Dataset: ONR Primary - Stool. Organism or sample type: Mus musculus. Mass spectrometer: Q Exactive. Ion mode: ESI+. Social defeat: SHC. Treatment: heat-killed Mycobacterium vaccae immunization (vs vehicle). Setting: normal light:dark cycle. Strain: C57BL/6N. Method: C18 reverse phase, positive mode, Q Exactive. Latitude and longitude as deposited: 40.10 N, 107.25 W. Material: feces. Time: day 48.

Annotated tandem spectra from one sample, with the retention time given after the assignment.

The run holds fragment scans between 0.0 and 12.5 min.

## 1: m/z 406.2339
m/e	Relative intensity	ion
70.0654	6	C4H8N+
84.0810	7	C5H10N+
86.0966	55	C5H12N+
100.0757	13	C5H10NO+
112.1120	33	C7H14N+
126.1280	6	C8H16N+
127.0863	7	C6H11N2O+
169.1341	49	C9H17N2O+
213.1598	100	C11H21N2O2+
241.1556	14	C12H21N2O3+
Call: Likely formula C21H31N3O5 ([M+H]+, ion C21H32N3O5+). RT = 3.5 min

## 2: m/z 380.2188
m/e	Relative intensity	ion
74.0602	7	C3H8NO+
86.0965	23	C5H12N+
101.0710	16	C4H9N2O+
120.0807	10	C8H10N+
142.1225	5	C8H16NO+
143.1182	6	C7H15N2O+
166.0862	5	C9H12NO2+
187.1441	100	C9H19N2O2+
188.1478	4
215.1394	15	C10H19N2O3+
Call: Likely formula C19H29N3O5 ([M+H]+, ion C19H30N3O5+). RT = 3.0 min.
Possible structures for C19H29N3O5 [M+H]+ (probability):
- Thr-Ile-Phe, CCC(C)C(NC(=O)C(N)C(C)O)C(=O)NC(Cc1ccccc1)C(=O)O: 44%
- Thr-Leu-Phe, CC(C)CC(NC(=O)C(N)C(C)O)C(=O)NC(Cc1ccccc1)C(=O)O: 7%
- not listed: 49%

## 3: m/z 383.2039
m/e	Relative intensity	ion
70.0653	4	C4H8N+
72.0811	6	C4H10N+
84.0809	6	C5H10N+
86.0966	20	C5H12N+
120.0812	4	C8H10N+
185.0039	4
244.1004	3	C17H12N2+•
268.1068	3	C18H14F2+•
365.1960	4
383.2034	100	precursor
Call: Level 4: C22H24F2N4 | [M+H]+. RT = 3.3 min

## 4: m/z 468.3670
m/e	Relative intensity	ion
109.1011	13	C8H13+
121.1011	14	C9H13+
145.1014	11	C11H13+
159.1161	16	C12H15+
299.1391	10
303.0498	35
379.3007	36	C27H39O+
397.3108	100	C27H41O2+
398.3128	13
415.3206	87	C27H43O3+
Call: Likely formula C27H46O5 ([M+NH4]+, ion C27H50NO5+). Class: Steroids and steroid derivatives. RT = 4.3 min

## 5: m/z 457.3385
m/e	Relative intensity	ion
70.0654	8	C4H8N+
72.0811	22	C4H10N+
84.0810	9	C5H10N+
86.0965	100	C5H12N+
185.1647	37	C10H21N2O+
199.1807	18	C11H23N2O+
213.1595	34	C11H21N2O2+
227.1762	11	C12H23N2O2+
231.1702	4
245.1862	24	C12H25N2O3+
Call: Ion formula C23H45N4O5+; adduct and structure open. RT = 3.5 min

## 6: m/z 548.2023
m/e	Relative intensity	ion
70.0653	21	C4H8N+
72.0810	10	C4H10N+
86.0965	30	C5H12N+
119.0730	11	C8H9N+•
136.0757	100	C8H10NO+
269.1282	41	C16H17N2O2+
311.1369	11	C15H21NO6+•
315.1334	17	C17H19N2O4+
357.1447	27	C19H21N2O5+
385.1392	22	C20H21N2O6+
Call: Likely formula C29H29N3O8 ([M+H]+, ion C29H30N3O8+). RT = 3.2 min.
Possible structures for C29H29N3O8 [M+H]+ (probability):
- CC(=O)NC1Cc2cccc(c2)Oc2cc(ccc2O)CC(C(=O)O)NC(=O)C(Cc2ccc(O)cc2)NC1=O: 26%
- CC(=O)NC1Cc2ccc(cc2)Oc2cc(ccc2O)CC(C(=O)O)N=C(O)C(Cc2ccc(O)cc2)N=C1O: 19%
- CC(=O)NC1Cc2ccc(O)c(c2)Oc2ccc(cc2)CC(C(=O)O)NC(=O)C(Cc2ccc(O)cc2)NC1=O (in silico): 3%
- not listed: 52%

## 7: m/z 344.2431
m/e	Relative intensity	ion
70.0654	22	C4H8N+
86.0964	21	C5H12N+
91.9113	8
121.1010	7	C9H13+
125.0959	10	C8H13O+
285.1115	28
290.2105	22	C18H28NO2+
308.2216	37	C18H30NO3+
327.1248	10
344.2437	100	precursor
Call: Ion formula C18H34NO5+; adduct and structure open. RT = 3.5 min

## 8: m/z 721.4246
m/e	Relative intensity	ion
70.0655	14	C4H8N+
86.0965	17	C5H12N+
110.0713	100	C5H8N3+
215.1394	13	C10H19N2O3+
229.1547	12	C11H21N2O3+
235.1197	2
243.1344	8
330.1916	3
348.2025	4
493.2783	5
Call: Likely formula C34H56N8O9 ([M+H]+, ion C34H57N8O9+). RT = 2.9 min

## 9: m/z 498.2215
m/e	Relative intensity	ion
70.0655	28	C4H8N+
72.0809	10	C4H10N+
84.0809	10	C5H10N+
86.0965	100	C5H12N+
126.0219	11
136.0755	9	C8H10NO+
269.1273	50
315.1324	14	C14H21NO7+•
357.1454	39	C19H21N2O5+
385.1396	44	C20H21N2O6+
Call: Likely formula C26H31N3O7 ([M+H]+, ion C26H32N3O7+). Class: Carboxylic acids and derivatives. RT = 3.4 min.
Possible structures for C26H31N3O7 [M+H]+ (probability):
- CC(=O)NC1Cc2ccc(O)c(c2)Oc2ccc(cc2)CC(C(=O)O)NC(=O)C(CC(C)C)NC1=O (in silico): 7%
- CCC(C)C1NC(=O)C(NC(C)=O)Cc2ccc(O)c(c2)Oc2ccc(cc2)CC(C(=O)O)NC1=O (in silico): 3%
- not listed: 90%

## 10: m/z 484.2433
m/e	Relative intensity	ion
91.9131	14
151.1113	4	C10H15O+
152.0704	8	C8H10NO2+
166.0862	7	C9H12NO2+
180.1027	14	C10H14NO2+
271.1443	5	C16H19N2O2+
331.1654	22	C18H23N2O4+
359.1206	7
359.1609	100	C19H23N2O5+
360.1651	5
Call: Likely formula C26H33N3O6 ([M+H]+, ion C26H34N3O6+). RT = 4.2 min

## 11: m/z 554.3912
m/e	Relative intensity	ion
70.0654	58	C4H8N+
86.0964	39	C5H12N+
183.1497	2
199.1800	27	C11H23N2O+
211.1441	5	C11H19N2O2+
215.1392	100	C10H19N2O3+
215.1597	3
216.1434	2
227.1753	22	C12H23N2O2+
328.2223	9	C16H30N3O4+
Call: Likely formula C28H51N5O6 ([M+H]+, ion C28H52N5O6+). RT = 3.7 min

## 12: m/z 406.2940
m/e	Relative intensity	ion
81.0701	2	C6H9+
91.9096	4
91.9146	3
93.0700	4	C7H9+
107.0856	3	C8H11+
157.1017	3	C12H13+
159.1169	3	C12H15+
353.2473	7	C24H33O2+
388.2852	34	C24H38NO3+
406.2959	100	precursor
Call: Ion formula C24H40NO4+; adduct and structure open. RT = 3.9 min.
Possible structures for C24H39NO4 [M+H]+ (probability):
- CC(CCC(=O)O)C1CCC2C3NC(=O)CC4CC(O)CCC4(C)C3CCC12C: 14%
- CC(CCC(=O)O)C1CCC2C3C(=NO)CC4CC(O)CCC4(C)C3CCC12C: 4%
- CC(CCC(=O)O)C1CCC2C3CCC4CC(O)CCC4(C)C3CC(=O)NC12C: 4%
- not listed: 78%

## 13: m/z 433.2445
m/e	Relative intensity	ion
70.0655	94	C4H8N+
72.0811	5	C4H10N+
84.0808	6	C5H10N+
86.0964	24	C5H12N+
120.0809	24	C8H10N+
159.0920	9	C10H11N2+
170.0601	6	C11H8NO+
177.1023	15	C10H13N2O+
187.1442	4	C9H19N2O2+
229.1548	100	C11H21N2O3+
Call: Likely formula C22H32N4O5 ([M+H]+, ion C22H33N4O5+). Class: Polypeptides. RT = 3.2 min.
Possible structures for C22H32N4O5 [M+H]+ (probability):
- CCC(C)C(NC(=O)C1CCCN1C(=O)C(Cc1ccccc1)NC(=O)CN)C(=O)O (in silico): 9%
- CC(C)CC(NC(=O)C1CCCN1C(=O)C(Cc1ccccc1)NC(=O)CN)C(=O)O (in silico): 4%
- not listed: 87%

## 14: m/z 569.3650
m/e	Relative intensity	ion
70.0654	100	C4H8N+
86.0964	27	C5H12N+
115.0868	5	C5H11N2O+
183.1492	28	C10H19N2O+
211.1447	9	C11H19N2O2+
212.1028	44	C9H14N3O3+
297.1921	20	C14H25N4O3+
325.1859	14	C15H25N4O4+
410.2764	13	C20H36N5O4+
438.2686	9
Call: Likely formula C27H48N6O7 ([M+H]+, ion C27H49N6O7+). RT = 3.5 min

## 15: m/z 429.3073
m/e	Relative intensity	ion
70.0654	9	C4H8N+
72.0810	84	C4H10N+
86.0965	100	C5H12N+
120.0809	15	C8H10N+
171.1492	59	C9H19N2O+
185.1648	16	C10H21N2O+
199.1440	49	C10H19N2O2+
213.1599	8	C11H21N2O2+
231.1703	45	C11H23N2O3+
312.2277	5	C16H30N3O3+
Call: Likely formula C21H40N4O5 ([M+H]+, ion C21H41N4O5+). RT = 2.9 min.
Possible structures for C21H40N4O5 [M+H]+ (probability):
- CC(C)CC(NC(=O)C(NC(=O)C(N)C(C)C)C(C)C)C(=O)NC(C(=O)O)C(C)C (in silico): 9%
- CCC(C)C(NC(=O)C(NC(=O)C(N)C(C)C)C(C)C)C(=O)NC(C(=O)O)C(C)C (in silico): 3%
- not listed: 88%

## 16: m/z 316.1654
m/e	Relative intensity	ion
86.0965	28	C5H12N+
130.0650	20	C9H8N+
146.0602	11	C9H8NO+
157.0763	12	C10H9N2+
171.1133	28	C8H15N2O2+
175.0868	12	C10H11N2O+
183.1131	11	C9H15N2O2+
270.1601	24	C16H20N3O+
298.1541	100	C17H20N3O2+
316.1646	49	precursor
Call: Level 2: C17H21N3O3 | [M+H]+ | CC(C)CC1NC(=O)C2CC3(O)c4ccccc4NC3N2C1=O Stereochemistry is not determined. RT = 3.4 min

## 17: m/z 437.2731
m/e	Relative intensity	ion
70.0654	8	C4H8N+
72.0811	11	C4H10N+
86.0965	20	C5H12N+
140.0682	10	C5H11NNaO2+
164.0684	8	C7H11NNaO2+
225.1211	38	C9H18N2NaO3+
278.1844	7	C13H25N3NaO2+
324.1893	85	C14H27N3NaO4+
338.2047	8	C15H29N3NaO4+
437.2740	100	precursor
Call: Likely formula C20H38N4O5 ([M+Na]+, ion C20H38N4NaO5+). RT = 3.0 min

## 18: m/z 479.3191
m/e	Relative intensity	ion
72.0810	21	C4H10N+
86.0965	51	C5H12N+
126.0221	31
136.0753	18	C8H10NO+
173.1280	22	C8H17N2O2+
207.1134	19	C11H15N2O2+
253.1517	30	C11H22N2NaO3+
267.1671	19
366.2358	100	C17H33N3NaO4+
479.3228	84	precursor
Call: Likely formula C23H44N4O5 ([M+Na]+, ion C23H44N4NaO5+). Another ion of the same compound would help confirm this. RT = 3.5 min

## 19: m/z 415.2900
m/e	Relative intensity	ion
70.0653	24	C4H8N+
72.0810	36	C4H10N+
84.0811	7	C5H10N+
86.0965	100	C5H12N+
110.0714	12	C5H8N3+
143.1180	12	C7H15N2O+
157.1340	7	C8H17N2O+
163.0386	8	C9H7O3+
171.1132	6	C8H15N2O2+
253.1546	15	C13H21N2O3+
Call: Likely formula C20H38N4O5 ([M+H]+, ion C20H39N4O5+). RT = 3.0 min

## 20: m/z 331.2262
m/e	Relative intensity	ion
105.0698	22	C8H9+
135.1170	28	C10H15+
147.1171	33	C11H15+
149.1326	21	C11H17+
151.0757	20	C9H11O2+
161.1328	57	C12H17+
175.1483	29	C13H19+
195.1019	20
313.2149	41	C21H29O2+
331.2265	100	precursor
Call: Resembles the [M+H-2H2O]+ spectrum of Muricholic acid (CC(CCC(=O)O)C1CCC2C3C(O)C(O)C4CC(O)CCC4(C)C3CCC12C, m/z 373.2737); the precursor differs by -C3H6. That gives C21H31O3+. Treat the relationship as a lead only. RT = 4.1 min

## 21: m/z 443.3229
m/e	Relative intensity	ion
70.0655	8	C4H8N+
72.0810	49	C4H10N+
84.0809	5	C5H10N+
86.0965	100	C5H12N+
91.9111	4
171.1490	9	C9H19N2O+
185.1648	42	C10H21N2O+
199.1442	7	C10H19N2O2+
213.1600	30	C11H21N2O2+
231.1706	24	C11H23N2O3+
Call: Likely formula C22H42N4O5 ([M+H]+, ion C22H43N4O5+). RT = 3.2 min

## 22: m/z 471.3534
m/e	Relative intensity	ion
70.0655	3
86.0965	100	C5H12N+
145.1011	3
168.0663	3
180.1019	24	C10H14NO2+
181.1051	14
199.1803	37	C11H23N2O+
227.1756	31	C12H23N2O2+
245.1860	21	C12H25N2O3+
302.1575	3
Call: Likely formula C24H46N4O5 ([M+H]+, ion C24H47N4O5+). RT = 3.7 min

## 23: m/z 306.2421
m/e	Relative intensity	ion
55.0546	2	C4H7+
57.0704	1
69.0702	2	C5H9+
80.0496	31	C5H6N+
81.0701	1	C6H9+
95.0856	1
159.1170	1
167.9943	2
178.1128	1
306.2422	100	precursor
Call: Ion formula C19H32NO2+; adduct and structure open. RT = 4.4 min

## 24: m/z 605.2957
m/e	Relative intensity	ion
70.0655	4	C4H8N+
86.0966	6	C5H12N+
122.0601	15	C7H8NO+
180.1019	100	C10H14NO2+
182.0814	4	C9H12NO3+
221.1317	4	C17H17+
301.1538	64	C17H21N2O3+
315.1311	4
482.5079	4
513.1202	4
Call: Likely formula C33H40N4O7 ([M+H]+, ion C33H41N4O7+). RT = 4.1 min

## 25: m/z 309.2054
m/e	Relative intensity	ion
79.0545	27	C6H7+
81.0701	77	C6H9+
93.0699	39	C7H9+
99.0805	100	C6H11O+
109.0649	53	C7H9O+
126.0913	29
127.0756	29	C7H11O2+
273.1845	27	C18H25O2+
291.1958	79	C18H27O3+
309.2050	36	precursor
Call: Ion formula C18H29O4+; adduct and structure open. RT = 3.1 min

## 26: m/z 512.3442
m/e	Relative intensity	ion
70.0654	64	C4H8N+
84.0808	5	C5H10N+
86.0965	77	C5H12N+
120.0804	11	C8H10N+
123.0437	4	C7H7O2+
149.0593	6	C9H9O2+
157.1336	13	C8H17N2O+
184.0729	4
185.1288	14	C9H17N2O2+
215.1391	100	C10H19N2O3+
Call: Likely formula C25H45N5O6 ([M+H]+, ion C25H46N5O6+). RT = 3.3 min

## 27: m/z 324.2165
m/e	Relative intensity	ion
86.0965	100	C5H12N+
105.0698	16	C8H9+
131.0854	14	C10H11+
132.1018	60	C6H14NO2+
133.1010	47	C10H13+
147.1169	32	C11H15+
151.1116	36	C10H15O+
175.1121	18	C12H15O+
278.2121	18	C17H28NO2+
324.2181	17	precursor
Call: Neutral formula C18H29NO4 ([M+H]+); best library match JA-L-Ile, SMILES O=C1CCC(CC(=O)NC(C(=O)O)C(C)CC)C1CC=CCC. No standard was run, so an isomer is possible. RT = 3.3 min

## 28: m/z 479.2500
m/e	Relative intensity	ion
70.0653	27	C4H8N+
72.0810	94	C4H10N+
86.0965	81	C5H12N+
110.0713	25	C5H8N3+
120.0807	100	C8H10N+
136.0757	16	C8H10NO+
187.1074	21	C8H15N2O3+
217.0977	7	C12H13N2O2+
217.1560	15
263.1023	9	C13H15N2O4+
Call: Likely formula C23H34N4O7 ([M+H]+, ion C23H35N4O7+). RT = 2.9 min.
Possible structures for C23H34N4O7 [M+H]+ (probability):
- CC(C)C(NC(=O)C(NC(=O)C(CC(=O)O)NC(=O)C(N)Cc1ccccc1)C(C)C)C(=O)O (in silico): 13%
- not listed: 87%

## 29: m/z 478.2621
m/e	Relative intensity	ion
126.0219	100	C2H8NO3S+
133.1012	18	C10H13+
208.0638	19	C7H14NO4S+
211.1481	18	C16H19+
225.1638	20	C17H21+
229.1587	23	C16H21O+
243.1743	27	C17H23O+
335.2367	38	C24H31O+
353.2475	62	C24H33O2+
478.2619	35	precursor
Call: Ion formula C26H40NO5S+; adduct and structure open. RT = 3.4 min

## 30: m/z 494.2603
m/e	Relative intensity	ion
72.0810	23	C4H10N+
86.0964	59	C5H12N+
120.0808	100	C8H10N+
177.1024	28	C10H13N2O+
198.0871	22	C8H12N3O3+
279.1699	15	C15H23N2O3+
282.1418	54	C8H20N5O6+
335.1705	23	C16H23N4O4+
381.2106	13
395.2282	27	C19H31N4O5+
Call: Likely formula C23H35N5O7 ([M+H]+, ion C23H36N5O7+). Class: Polypeptides. RT = 3.0 min
